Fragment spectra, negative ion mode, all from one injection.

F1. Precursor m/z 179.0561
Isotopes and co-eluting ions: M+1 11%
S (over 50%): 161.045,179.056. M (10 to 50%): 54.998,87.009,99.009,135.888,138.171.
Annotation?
Likely formula C6H12O6 ([M-H]-, ion C6H11O6-). Estimated probability 0.93. Observed at 7.8 min. Energy setting: 30.
Ranked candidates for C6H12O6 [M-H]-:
- myo-Inositol, OC1C(O)C(O)C(O)C(O)C1O, p=24%
- CC(O)C(O)C(O)C(O)C=[O+][O-], p=4%
- something else, p=72%
Assigned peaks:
- 87.009 C3H3O3- loss of C3H8O3
- 99.009 C4H3O3- loss of C2H8O3
- 161.045 C6H9O5- loss of H2O
- 179.056 C6H11O6- (precursor)

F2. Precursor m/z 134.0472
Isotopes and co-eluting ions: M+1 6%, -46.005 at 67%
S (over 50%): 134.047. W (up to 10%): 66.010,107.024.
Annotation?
Ion formula C5H4N5-; adduct and structure open. Estimated probability 1.00. Observed at 7.9 min. Energy setting: 10.

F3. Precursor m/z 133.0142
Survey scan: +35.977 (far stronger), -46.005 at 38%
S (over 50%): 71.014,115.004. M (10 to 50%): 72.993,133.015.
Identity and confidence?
Ion formula C4H5O5-; adduct and structure open. Class: Hydroxy acids and derivatives. Estimated probability 1.00. Observed at 7.5 min. Energy setting: 40.
Assigned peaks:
- 71.014 C3H3O2- loss of CH2O3
- 72.993 C2HO3- loss of C2H4O2
- 115.004 C4H3O4- loss of H2O
- 133.015 C4H5O5- (precursor)

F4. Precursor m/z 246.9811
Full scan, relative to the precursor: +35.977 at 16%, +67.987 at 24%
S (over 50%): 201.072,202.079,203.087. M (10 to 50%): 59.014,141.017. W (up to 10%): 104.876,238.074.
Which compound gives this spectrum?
Unknown. Observed at 7.6 min. Energy setting: 40.

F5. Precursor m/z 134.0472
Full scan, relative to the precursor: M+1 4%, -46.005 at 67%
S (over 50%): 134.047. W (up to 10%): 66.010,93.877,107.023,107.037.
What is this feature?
Ion formula C5H4N5-; adduct and structure open. Estimated probability 1.00. Observed at 7.4 min. Energy setting: 10.
Assigned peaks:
- 107.037 C4H3N4- loss of HCN
- 134.047 C5H4N5- (precursor)

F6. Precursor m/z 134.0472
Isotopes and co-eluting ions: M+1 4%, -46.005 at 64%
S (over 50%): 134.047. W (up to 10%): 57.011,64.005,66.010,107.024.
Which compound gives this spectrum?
Ion formula C5H4N5-; adduct and structure open. Estimated probability 1.00. Observed at 7.5 min. Energy setting: 10.

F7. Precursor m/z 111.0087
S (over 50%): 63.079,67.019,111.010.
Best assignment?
Ion formula C5H3O3-; adduct and structure open. Possibly formed in the source. Estimated probability 0.98. Observed at 7.7 min. Energy setting: 30.
Assigned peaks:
- 67.019 C4H3O- loss of CO2
- 111.010 C5H3O3- (precursor)

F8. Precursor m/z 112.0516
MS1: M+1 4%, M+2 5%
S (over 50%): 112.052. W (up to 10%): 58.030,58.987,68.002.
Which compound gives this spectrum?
Likely formula C4H7N3O ([M-H]-, ion C4H6N3O-). Estimated probability 0.96. Observed at 7.7 min. Energy setting: 40.
Assigned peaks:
- 58.030 C2H4NO- loss of C2H2N2
- 68.002 C2N2O-•
- 112.052 C4H6N3O- (precursor)

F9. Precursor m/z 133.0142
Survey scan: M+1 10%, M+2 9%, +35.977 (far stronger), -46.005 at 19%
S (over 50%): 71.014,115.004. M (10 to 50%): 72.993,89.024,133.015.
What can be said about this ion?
Ion formula C4H5O5-; adduct and structure open. Estimated probability 1.00. Observed at 7.3 min. Energy setting: 40.
Assigned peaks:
- 71.014 C3H3O2- loss of CH2O3
- 72.993 C2HO3- loss of C2H4O2
- 89.024 C3H5O3- loss of CO2
- 115.004 C4H3O4- loss of H2O
- 133.015 C4H5O5- (precursor)

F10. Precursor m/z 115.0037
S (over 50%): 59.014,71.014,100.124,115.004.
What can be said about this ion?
Likely formula C4H4O4 ([M-H]-, ion C4H3O4-). Estimated probability 0.93. Observed at 7.5 min. Energy setting: 10.
Ranked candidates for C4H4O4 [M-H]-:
- Fumaric acid, O=C(O)C=CC(=O)O, p=34%
- 3-hydroxy-4-oxooxetane-2-carbaldehyde, O=CC1OC(=O)C1O, p=5%
- something else, p=61%
Assigned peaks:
- 59.014 C2H3O2- loss of C2O2
- 71.014 C3H3O2- loss of CO2
- 115.004 C4H3O4- (precursor)

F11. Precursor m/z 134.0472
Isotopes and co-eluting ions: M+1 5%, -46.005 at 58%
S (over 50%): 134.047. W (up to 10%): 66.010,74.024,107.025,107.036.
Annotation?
Ion formula C5H4N5-; adduct and structure open. Estimated probability 1.00. Observed at 7.6 min. Energy setting: 10.
Assigned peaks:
- 107.036 C4H3N4- loss of HCN
- 134.047 C5H4N5- (precursor)

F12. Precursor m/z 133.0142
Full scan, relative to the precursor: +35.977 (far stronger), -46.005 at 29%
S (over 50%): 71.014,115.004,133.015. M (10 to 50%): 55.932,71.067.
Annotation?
Ion formula C4H5O5-; adduct and structure open. Estimated probability 1.00. Observed at 7.6 min. Energy setting: 40.
Assigned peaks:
- 71.014 C3H3O2- loss of CH2O3
- 115.004 C4H3O4- loss of H2O
- 133.015 C4H5O5- (precursor)

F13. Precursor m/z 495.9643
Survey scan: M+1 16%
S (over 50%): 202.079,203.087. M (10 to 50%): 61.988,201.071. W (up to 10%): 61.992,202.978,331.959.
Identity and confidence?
Not annotated. Observed at 7.9 min. Energy setting: 40.

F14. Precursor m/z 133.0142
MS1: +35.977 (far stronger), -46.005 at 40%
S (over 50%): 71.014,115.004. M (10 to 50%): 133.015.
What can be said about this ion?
Ion formula C4H5O5-; adduct and structure open. Estimated probability 1.00. Observed at 7.7 min. Energy setting: 40.
Assigned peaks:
- 71.014 C3H3O2- loss of CH2O3
- 115.004 C4H3O4- loss of H2O
- 133.015 C4H5O5- (precursor)

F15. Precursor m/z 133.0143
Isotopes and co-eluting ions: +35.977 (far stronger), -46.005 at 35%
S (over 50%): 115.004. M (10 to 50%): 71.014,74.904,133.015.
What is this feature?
Ion formula C4H5O5-; adduct and structure open. Estimated probability 1.00. Observed at 7.8 min. Energy setting: 40.
Assigned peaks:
- 71.014 C3H3O2- loss of CH2O3
- 115.004 C4H3O4- loss of H2O
- 133.015 C4H5O5- (precursor)

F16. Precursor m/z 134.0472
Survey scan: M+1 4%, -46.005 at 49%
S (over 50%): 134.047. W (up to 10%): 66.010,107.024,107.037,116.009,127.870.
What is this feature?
Ion formula C5H4N5-; adduct and structure open. Estimated probability 1.00. Observed at 7.6 min. Energy setting: 10.
Assigned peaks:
- 107.037 C4H3N4- loss of HCN
- 134.047 C5H4N5- (precursor)

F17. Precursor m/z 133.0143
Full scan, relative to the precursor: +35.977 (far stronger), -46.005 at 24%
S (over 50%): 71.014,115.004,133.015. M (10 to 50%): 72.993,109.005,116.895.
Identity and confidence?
Ion formula C4H5O5-; adduct and structure open. Estimated probability 1.00. Observed at 7.4 min. Energy setting: 40.
Assigned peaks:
- 71.014 C3H3O2- loss of CH2O3
- 72.993 C2HO3- loss of C2H4O2
- 115.004 C4H3O4- loss of H2O
- 133.015 C4H5O5- (precursor)

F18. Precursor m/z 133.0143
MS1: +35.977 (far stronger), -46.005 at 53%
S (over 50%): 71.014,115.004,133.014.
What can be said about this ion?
Ion formula C4H5O5-; adduct and structure open. Estimated probability 1.00. Observed at 7.8 min. Energy setting: 40.
Assigned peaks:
- 71.014 C3H3O2- loss of CH2O3
- 115.004 C4H3O4- loss of H2O
- 133.014 C4H5O5- (precursor)

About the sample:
Instrument: Thermo Orbitrap Exploris 120
Run type: pooled QC
Method: QC scan range m/z 70-1050
This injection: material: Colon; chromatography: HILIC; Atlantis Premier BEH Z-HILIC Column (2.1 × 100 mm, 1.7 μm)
Title: Untargeted metabolomics of the colon tissues from TIGARf/f mice and TIGARf/fVil1-Cre mice
Accession: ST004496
